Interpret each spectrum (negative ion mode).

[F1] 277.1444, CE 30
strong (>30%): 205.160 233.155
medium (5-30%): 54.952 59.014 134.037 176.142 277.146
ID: Likely formula C16H22O4 ([M-H]-, ion C16H21O4-). Estimated probability 0.94. RT 1.1 min.
Peak assignments: 277.146 precursor; 233.155 C15H21O2- (loss of CO2); 205.160 C14H21O- (loss of C2O3); 59.014 C2H3O2-
Structure candidates for C16H22O4 [M-H]-, most likely first: 0.12 CC1(C)CCCC2(C)C3C(=CCC12)C(=O)OC3OC=O; 0.03 Octyl hydrogen phthalate, CCCCCCCCOC(=O)c1ccccc1C(=O)O; 0.03 CC1=C(C(=O)C(=O)O)C(C)(C=O)CC2CC(C)(C)CC12; 0.82 not listed

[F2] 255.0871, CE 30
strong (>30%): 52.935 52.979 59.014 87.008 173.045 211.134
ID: Ion formula C12H15O6-; adduct and structure open. Estimated probability 0.93. RT 1.1 min.
Peak assignments: 173.045 C7H9O5- (loss of C5H6O); 87.008 C3H3O3-; 59.014 C2H3O2-

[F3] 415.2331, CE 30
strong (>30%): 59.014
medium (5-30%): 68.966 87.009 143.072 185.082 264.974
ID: Ion formula C21H35O8-; adduct and structure open. Estimated probability 0.98. RT 1.1 min.
Peak assignments: 185.082 C9H13O4-; 143.072 C7H11O3-; 87.009 C3H3O3-; 59.014 C2H3O2-

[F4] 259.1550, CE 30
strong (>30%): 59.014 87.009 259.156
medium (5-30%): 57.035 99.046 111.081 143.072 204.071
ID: Ion formula C13H23O5-; adduct and structure open. Estimated probability 1.00. RT 1.1 min.
Peak assignments: 259.156 precursor; 143.072 C7H11O3-; 111.081 C7H11O-; 99.046 C5H7O2-; 87.009 C3H3O3-; 59.014 C2H3O2-; 57.035 C3H5O-

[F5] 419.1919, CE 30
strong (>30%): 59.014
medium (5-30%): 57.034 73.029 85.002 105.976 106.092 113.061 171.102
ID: Ion formula C19H31O10-; adduct and structure open. Estimated probability 0.92. RT 1.1 min.
Peak assignments: 171.102 C9H15O3-; 113.061 C6H9O2-; 73.029 C3H5O2-; 59.014 C2H3O2-; 57.034 C3H5O-

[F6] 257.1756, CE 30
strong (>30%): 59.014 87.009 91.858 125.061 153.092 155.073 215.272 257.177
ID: Ion formula C14H25O4-; adduct and structure open. Estimated probability 0.99. RT 1.1 min.
Peak assignments: 257.177 precursor; 153.092 C9H13O2-; 125.061 C7H9O2-; 87.009 C3H3O3-; 59.014 C2H3O2-

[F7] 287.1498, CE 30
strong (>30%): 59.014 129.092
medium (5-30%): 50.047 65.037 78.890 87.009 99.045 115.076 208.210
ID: Ion formula C14H23O6-; adduct and structure open. Estimated probability 0.98. RT 1.1 min.
Peak assignments: 129.092 C7H13O2-; 115.076 C6H11O2-; 99.045 C5H7O2-; 87.009 C3H3O3-; 59.014 C2H3O2-

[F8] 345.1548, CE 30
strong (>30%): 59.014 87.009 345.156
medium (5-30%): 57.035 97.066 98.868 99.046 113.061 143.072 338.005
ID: Ion formula C16H25O8-; adduct and structure open. Estimated probability 0.97. RT 1.2 min.
Peak assignments: 345.156 precursor; 143.072 C7H11O3-; 113.061 C6H9O2-; 99.046 C5H7O2-; 97.066 C6H9O-; 87.009 C3H3O3-; 59.014 C2H3O2-; 57.035 C3H5O-

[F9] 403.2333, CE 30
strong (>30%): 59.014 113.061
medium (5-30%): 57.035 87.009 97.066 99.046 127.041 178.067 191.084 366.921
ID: Ion formula C20H35O8-; adduct and structure open. Estimated probability 0.99. RT 1.2 min.
Peak assignments: 127.041 C6H7O3-; 113.061 C6H9O2-; 99.046 C5H7O2-; 97.066 C6H9O-; 87.009 C3H3O3-; 59.014 C2H3O2-; 57.035 C3H5O-

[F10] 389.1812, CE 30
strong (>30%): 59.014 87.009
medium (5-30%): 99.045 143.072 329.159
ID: Ion formula C18H29O9-; adduct and structure open. Estimated probability 0.98. RT 1.2 min.
Peak assignments: 143.072 C7H11O3-; 99.045 C5H7O2-; 87.009 C3H3O3-; 59.014 C2H3O2-

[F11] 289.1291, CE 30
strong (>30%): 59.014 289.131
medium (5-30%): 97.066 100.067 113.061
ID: Ion formula C13H21O7-; adduct and structure open. Estimated probability 0.99. RT 1.2 min.
Peak assignments: 289.131 precursor; 113.061 C6H9O2-; 97.066 C6H9O-; 59.014 C2H3O2-

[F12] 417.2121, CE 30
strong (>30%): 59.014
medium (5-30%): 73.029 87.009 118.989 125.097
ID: Ion formula C20H33O9-; adduct and structure open. Estimated probability 0.96. RT 1.2 min.
Peak assignments: 125.097 C8H13O-; 87.009 C3H3O3-; 73.029 C3H5O2-; 59.014 C2H3O2-

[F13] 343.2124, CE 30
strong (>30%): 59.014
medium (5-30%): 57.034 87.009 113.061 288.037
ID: Ion formula C18H31O6-; adduct and structure open. Estimated probability 0.99. RT 1.2 min.
Peak assignments: 113.061 C6H9O2-; 87.009 C3H3O3-; 59.014 C2H3O2-; 57.034 C3H5O-

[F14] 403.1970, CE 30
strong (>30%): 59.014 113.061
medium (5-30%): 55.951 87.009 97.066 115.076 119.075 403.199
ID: Ion formula C19H31O9-; adduct and structure open. Estimated probability 0.98. RT 1.2 min.
Peak assignments: 403.199 precursor; 115.076 C6H11O2-; 113.061 C6H9O2-; 97.066 C6H9O-; 87.009 C3H3O3-; 59.014 C2H3O2-

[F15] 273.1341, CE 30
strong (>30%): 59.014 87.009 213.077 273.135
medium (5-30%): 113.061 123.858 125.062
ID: Ion formula C13H21O6-; adduct and structure open. Estimated probability 1.00. RT 1.2 min.
Peak assignments: 273.135 precursor; 213.077 C10H13O5- (loss of C3H8O); 113.061 C6H9O2-; 87.009 C3H3O3-; 59.014 C2H3O2-

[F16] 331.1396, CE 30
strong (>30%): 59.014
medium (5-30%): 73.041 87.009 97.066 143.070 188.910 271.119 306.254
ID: Ion formula C15H23O8-; adduct and structure open. Estimated probability 0.99. RT 1.2 min.
Peak assignments: 271.119 C13H19O6- (loss of C2H4O2); 97.066 C6H9O-; 87.009 C3H3O3-; 59.014 C2H3O2-

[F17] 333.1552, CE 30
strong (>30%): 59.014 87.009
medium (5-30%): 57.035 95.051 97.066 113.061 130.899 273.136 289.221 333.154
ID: Ion formula C15H25O8-; adduct and structure open. Estimated probability 0.98. RT 1.2 min.
Peak assignments: 333.154 precursor; 113.061 C6H9O2-; 97.066 C6H9O-; 95.051 C6H7O-; 87.009 C3H3O3-; 59.014 C2H3O2-; 57.035 C3H5O-

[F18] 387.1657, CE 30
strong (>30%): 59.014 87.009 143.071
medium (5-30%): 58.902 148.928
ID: Ion formula C18H27O9-; adduct and structure open. Estimated probability 0.90. RT 1.2 min.
Peak assignments: 143.071 C7H11O3-; 87.009 C3H3O3-; 59.014 C2H3O2-

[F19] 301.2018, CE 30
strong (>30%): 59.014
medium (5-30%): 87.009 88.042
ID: Ion formula C16H29O5-; adduct and structure open. Estimated probability 0.93. RT 1.4 min.
Peak assignments: 87.009 C3H3O3-; 59.014 C2H3O2-

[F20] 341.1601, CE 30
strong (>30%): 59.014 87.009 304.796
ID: Ion formula C17H25O7-; adduct and structure open. Estimated probability 0.93. RT 1.5 min.
Peak assignments: 87.009 C3H3O3-; 59.014 C2H3O2-

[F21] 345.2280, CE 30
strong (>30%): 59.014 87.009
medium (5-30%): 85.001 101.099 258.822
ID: Ion formula C18H33O6-; adduct and structure open. Estimated probability 0.97. RT 1.6 min.
Peak assignments: 87.009 C3H3O3-; 59.014 C2H3O2-

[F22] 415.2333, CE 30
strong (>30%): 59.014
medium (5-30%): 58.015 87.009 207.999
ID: Ion formula C21H35O8-; adduct and structure open. Estimated probability 0.91. RT 1.6 min.
Peak assignments: 87.009 C3H3O3-; 59.014 C2H3O2-

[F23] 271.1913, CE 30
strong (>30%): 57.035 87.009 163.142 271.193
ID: Ion formula C15H27O4-; adduct and structure open. Estimated probability 0.96. RT 1.6 min.
Peak assignments: 271.193 precursor; 87.009 C3H3O3-; 57.035 C3H5O-

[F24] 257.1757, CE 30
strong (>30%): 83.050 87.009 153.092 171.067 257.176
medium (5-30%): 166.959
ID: Ion formula C14H25O4-; adduct and structure open. Estimated probability 0.95. RT 1.6 min.
Peak assignments: 257.176 precursor; 153.092 C9H13O2-; 87.009 C3H3O3-; 83.050 C5H7O-

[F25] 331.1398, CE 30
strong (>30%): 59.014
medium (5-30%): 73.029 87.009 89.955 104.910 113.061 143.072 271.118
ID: Ion formula C15H23O8-; adduct and structure open. Estimated probability 0.99. RT 1.6 min.
Peak assignments: 271.118 C13H19O6- (loss of C2H4O2); 143.072 C7H11O3-; 113.061 C6H9O2-; 87.009 C3H3O3-; 73.029 C3H5O2-; 59.014 C2H3O2-

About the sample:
Mass spectrometer: Thermo Orbitrap ID-X Tribrid
Sample metadata: run type: pooled QC; method: negative mode lipidomics, C18; chromatography: Reversed phase; Thermo Accucore Vanquish C18+ UHPLC (100 x 2.1mm, 1.5um); material: Worms
Title: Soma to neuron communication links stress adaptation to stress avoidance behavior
